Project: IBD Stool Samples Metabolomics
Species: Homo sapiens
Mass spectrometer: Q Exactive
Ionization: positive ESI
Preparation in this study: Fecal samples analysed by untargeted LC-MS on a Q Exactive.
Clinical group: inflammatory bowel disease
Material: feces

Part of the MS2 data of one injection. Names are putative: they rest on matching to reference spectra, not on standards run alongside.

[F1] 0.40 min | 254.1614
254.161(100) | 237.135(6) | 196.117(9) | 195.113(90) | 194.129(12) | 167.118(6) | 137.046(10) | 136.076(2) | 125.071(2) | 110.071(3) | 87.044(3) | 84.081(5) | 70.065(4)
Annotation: Ion formula C11H20N5O2+; adduct and structure open. (p = 1.00).
Peak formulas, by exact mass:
  m/z 254.161 precursor
  m/z 237.135 C11H17N4O2+ (loss of NH3)
  m/z 195.113 C10H15N2O2+ (loss of CH5N3)
  m/z 194.129 C10H16N3O+ (loss of CH4N2O)
  m/z 167.118 C9H15N2O+ (loss of C2H5N3O)
  m/z 137.046 C5H5N4O+
  m/z 84.081 C5H10N+
  m/z 70.065 C4H8N+

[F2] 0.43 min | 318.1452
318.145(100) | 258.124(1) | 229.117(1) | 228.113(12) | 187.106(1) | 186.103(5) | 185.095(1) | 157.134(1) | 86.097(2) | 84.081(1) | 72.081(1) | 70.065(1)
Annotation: Ion C16H20N3O4+, likely [M+H]+ of C16H19N3O4; structure open. (p = 0.71).
Peak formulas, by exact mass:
  m/z 318.145 precursor
  m/z 258.124 C14H16N3O2+ (loss of C2H4O2)
  m/z 228.113 C13H14N3O+ (loss of C3H6O3)
  m/z 186.103 C11H12N3+
  m/z 86.097 C5H12N+
  m/z 84.081 C5H10N+
  m/z 72.081 C4H10N+
  m/z 70.065 C4H8N+

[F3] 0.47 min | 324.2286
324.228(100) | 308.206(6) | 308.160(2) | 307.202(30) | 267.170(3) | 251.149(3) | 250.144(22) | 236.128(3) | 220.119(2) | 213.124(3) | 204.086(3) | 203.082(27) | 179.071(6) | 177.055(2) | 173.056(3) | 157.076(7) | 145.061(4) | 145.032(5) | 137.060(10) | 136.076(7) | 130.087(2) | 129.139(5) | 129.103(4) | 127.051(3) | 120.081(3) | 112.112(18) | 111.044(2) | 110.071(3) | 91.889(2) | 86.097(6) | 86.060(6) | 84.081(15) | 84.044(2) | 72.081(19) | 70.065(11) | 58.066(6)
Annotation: Ion C17H30N3O3+, likely [M+H]+ of C17H29N3O3; structure open. (p = 0.94).
Peak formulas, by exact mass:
  m/z 324.228 precursor
  m/z 307.202 C17H27N2O3+ (loss of NH3)
  m/z 267.170 C14H23N2O3+ (loss of C3H7N)
  m/z 250.144 C14H20NO3+ (loss of C3H10N2)
  m/z 236.128 C13H18NO3+ (loss of C4H12N2)
  m/z 213.124 C10H17N2O3+
  m/z 179.071 C10H11O3+
  m/z 177.055 C10H9O3+
  m/z 157.076 C10H9N2+
  m/z 145.061 C5H9N2O3+
  m/z 137.060 C8H9O2+
  m/z 136.076 C8H10NO+
  m/z 130.087 C6H12NO2+
  m/z 129.139 C7H17N2+
  m/z 129.103 C6H13N2O+
  m/z 127.051 C5H7N2O2+
  m/z 120.081 C8H10N+
  m/z 112.112 C7H14N+
  m/z 111.044 C6H7O2+
  m/z 110.071 C5H8N3+
  m/z 86.097 C5H12N+
  m/z 86.060 C4H8NO+
  m/z 84.081 C5H10N+
  m/z 84.044 C4H6NO+
  m/z 72.081 C4H10N+
  m/z 70.065 C4H8N+
  m/z 58.066 C3H8N+
Possible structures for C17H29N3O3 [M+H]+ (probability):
  COc1cc(CCC(=O)NCCCCNCCCN)ccc1O (in silico), p=0.07
  COc1ccc(CCC(=O)NCCCCNCCCN)cc1O (in silico), p=0.04
  something else, p=0.89

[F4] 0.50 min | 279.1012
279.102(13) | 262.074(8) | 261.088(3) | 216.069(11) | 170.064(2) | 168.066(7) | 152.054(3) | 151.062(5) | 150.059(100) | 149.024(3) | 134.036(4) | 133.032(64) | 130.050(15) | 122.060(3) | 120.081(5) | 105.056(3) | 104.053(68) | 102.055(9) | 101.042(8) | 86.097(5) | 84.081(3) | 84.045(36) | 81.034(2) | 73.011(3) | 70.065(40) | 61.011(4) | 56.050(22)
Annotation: gamma-Glutamylmethionine, C10H18N2O5S, [M+H]+, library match (level 2). SMILES CSCCC(NC(=O)CCC(N)C(=O)O)C(=O)O.
Peak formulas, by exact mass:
  m/z 279.102 precursor
  m/z 262.074 C10H16NO5S+ (loss of NH3)
  m/z 216.069 C9H14NO3S+ (loss of CH5NO2)
  m/z 170.064 C8H12NOS+
  m/z 168.066 C8H10NO3+
  m/z 150.059 C5H12NO2S+
  m/z 133.032 C5H9O2S+
  m/z 130.050 C5H8NO3+
  m/z 122.060 C7H8NO+
  m/z 104.053 C4H10NS+
  m/z 102.055 C4H8NO2+
  m/z 84.045 C4H6NO+
  m/z 61.011 C2H5S+
  m/z 56.050 C3H6N+

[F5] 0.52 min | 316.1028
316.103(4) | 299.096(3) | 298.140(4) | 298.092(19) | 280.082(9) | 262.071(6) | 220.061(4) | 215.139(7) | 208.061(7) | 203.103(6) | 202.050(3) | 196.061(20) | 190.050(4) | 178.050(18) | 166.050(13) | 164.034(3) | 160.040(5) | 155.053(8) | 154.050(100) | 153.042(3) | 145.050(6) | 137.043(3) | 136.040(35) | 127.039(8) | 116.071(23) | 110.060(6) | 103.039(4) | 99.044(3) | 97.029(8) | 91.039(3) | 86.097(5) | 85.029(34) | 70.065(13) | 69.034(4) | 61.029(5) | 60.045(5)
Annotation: Ion C13H18NO8+, likely [M+H]+ of C13H17NO8; structure open. (p = 0.99).
Peak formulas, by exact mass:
  m/z 316.103 precursor
  m/z 298.092 C13H16NO7+ (loss of H2O)
  m/z 280.082 C13H14NO6+ (loss of 2 H2O)
  m/z 262.071 C13H12NO5+ (loss of 3 H2O)
  m/z 208.061 C10H10NO4+
  m/z 196.061 C9H10NO4+
  m/z 190.050 C10H8NO3+
  m/z 178.050 C9H8NO3+
  m/z 166.050 C8H8NO3+
  m/z 160.040 C9H6NO2+
  m/z 154.050 C7H8NO3+
  m/z 145.050 C6H9O4+
  m/z 136.040 C7H6NO2+
  m/z 127.039 C6H7O3+
  m/z 116.071 C5H10NO2+
  m/z 110.060 C6H8NO+
  m/z 97.029 C5H5O2+
  m/z 86.097 C5H12N+
  m/z 85.029 C4H5O2+
  m/z 70.065 C4H8N+
  m/z 69.034 C4H5O+
  m/z 61.029 C2H5O2+
  m/z 60.045 C2H6NO+
Possible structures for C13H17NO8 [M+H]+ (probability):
  O=C(O)c1cc(NC2OC(CO)C(O)C(O)C2O)ccc1O, p=0.11
  O=C(O)c1ccc(O)c(NC2OC(CO)C(O)C(O)C2O)c1 (in silico), p=0.06
  O=C(O)c1ccc(NC2OC(CO)C(O)C(O)C2O)cc1O, p=0.03
  O=C(O)c1cccc(NOC2OC(CO)C(O)C(O)C2O)c1, p=0.03
  something else, p=0.77

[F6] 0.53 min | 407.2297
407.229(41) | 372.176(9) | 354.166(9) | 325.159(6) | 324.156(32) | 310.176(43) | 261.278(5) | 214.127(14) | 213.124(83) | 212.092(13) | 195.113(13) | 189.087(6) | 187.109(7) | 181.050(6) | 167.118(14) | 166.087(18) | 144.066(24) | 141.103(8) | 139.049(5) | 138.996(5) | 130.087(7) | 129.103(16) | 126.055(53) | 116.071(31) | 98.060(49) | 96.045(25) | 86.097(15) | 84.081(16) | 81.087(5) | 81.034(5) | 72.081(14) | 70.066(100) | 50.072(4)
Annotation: Ion C20H31N4O5+, likely [M+H]+ of C20H30N4O5; structure open. (p = 0.94).
Peak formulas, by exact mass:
  m/z 407.229 precursor
  m/z 324.156 C15H22N3O5+ (loss of C5H9N)
  m/z 310.176 C15H24N3O4+ (loss of C5H7NO)
  m/z 213.124 C10H17N2O3+
  m/z 212.092 C10H14NO4+
  m/z 195.113 C10H15N2O2+
  m/z 189.087 C7H13N2O4+
  m/z 187.109 C8H15N2O3+
  m/z 181.050 C9H9O4+
  m/z 167.118 C9H15N2O+
  m/z 166.087 C9H12NO2+
  m/z 144.066 C6H10NO3+
  m/z 141.103 C7H13N2O+
  m/z 130.087 C6H12NO2+
  m/z 129.103 C6H13N2O+
  m/z 126.055 C6H8NO2+
  m/z 116.071 C5H10NO2+
  m/z 98.060 C5H8NO+
  m/z 96.045 C5H6NO+
  m/z 86.097 C5H12N+
  m/z 84.081 C5H10N+
  m/z 81.034 C5H5O+
  m/z 72.081 C4H10N+
  m/z 70.066 C4H8N+
Possible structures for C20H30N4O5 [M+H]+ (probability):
  O=C(O)C1CCCN1C(=O)C1CCCN1C(=O)C1CCCN1C(=O)C1CCCN1 (in silico), p=0.22
  O=C(OC(=O)C1CCCN1C(=O)C1CCCN1)C1CCCN1C(=O)C1CCCN1, p=0.03
  something else, p=0.75

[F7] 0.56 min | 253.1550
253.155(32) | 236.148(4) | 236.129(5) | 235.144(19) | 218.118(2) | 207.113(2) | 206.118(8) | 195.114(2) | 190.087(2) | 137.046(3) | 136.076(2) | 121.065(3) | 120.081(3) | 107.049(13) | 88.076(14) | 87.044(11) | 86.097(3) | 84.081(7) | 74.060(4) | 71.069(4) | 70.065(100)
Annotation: Ion formula C13H21N2O3+; adduct and structure open. (p = 0.98).
Peak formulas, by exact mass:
  m/z 253.155 precursor
  m/z 236.129 C13H18NO3+ (loss of NH3)
  m/z 235.144 C13H19N2O2+ (loss of H2O)
  m/z 206.118 C12H16NO2+ (loss of CH5NO)
  m/z 107.049 C7H7O+
  m/z 88.076 C4H10NO+
  m/z 87.044 C4H7O2+
  m/z 84.081 C5H10N+
  m/z 74.060 C3H8NO+
  m/z 70.065 C4H8N+

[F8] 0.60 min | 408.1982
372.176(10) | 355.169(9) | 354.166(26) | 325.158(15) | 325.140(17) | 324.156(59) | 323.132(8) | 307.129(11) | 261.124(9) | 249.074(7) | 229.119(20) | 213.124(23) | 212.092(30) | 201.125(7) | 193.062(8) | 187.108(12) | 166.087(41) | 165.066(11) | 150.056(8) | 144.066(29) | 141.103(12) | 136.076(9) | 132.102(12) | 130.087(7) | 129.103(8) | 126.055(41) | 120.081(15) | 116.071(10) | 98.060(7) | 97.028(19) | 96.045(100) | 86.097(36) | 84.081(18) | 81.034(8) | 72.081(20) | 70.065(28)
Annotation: Ion C16H30N3O9+, likely [M+H]+ of C16H29N3O9; structure open. (p = 0.94).
Peak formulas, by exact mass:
  m/z 372.176 C16H26N3O7+ (loss of 2 H2O)
  m/z 354.166 C16H24N3O6+ (loss of 3 H2O)
  m/z 325.140 C15H21N2O6+ (loss of CH9NO3)
  m/z 324.156 C15H22N3O5+ (loss of CH8O4)
  m/z 307.129 C15H19N2O5+
  m/z 261.124 C14H17N2O3+
  m/z 229.119 C10H17N2O4+
  m/z 213.124 C10H17N2O3+
  m/z 212.092 C10H14NO4+
  m/z 201.125 C9H17N2O3+
  m/z 193.062 C9H9N2O3+
  m/z 187.108 C8H15N2O3+
  m/z 166.087 C9H12NO2+
  m/z 165.066 C8H9N2O2+
  m/z 150.056 C8H8NO2+
  m/z 144.066 C6H10NO3+
  m/z 141.103 C7H13N2O+
  m/z 136.076 C8H10NO+
  m/z 132.102 C6H14NO2+
  m/z 130.087 C6H12NO2+
  m/z 129.103 C6H13N2O+
  m/z 126.055 C6H8NO2+
  m/z 120.081 C8H10N+
  m/z 116.071 C5H10NO2+
  m/z 98.060 C5H8NO+
  m/z 97.028 C5H5O2+
  m/z 96.045 C5H6NO+
  m/z 86.097 C5H12N+
  m/z 84.081 C5H10N+
  m/z 81.034 C5H5O+
  m/z 72.081 C4H10N+
  m/z 70.065 C4H8N+
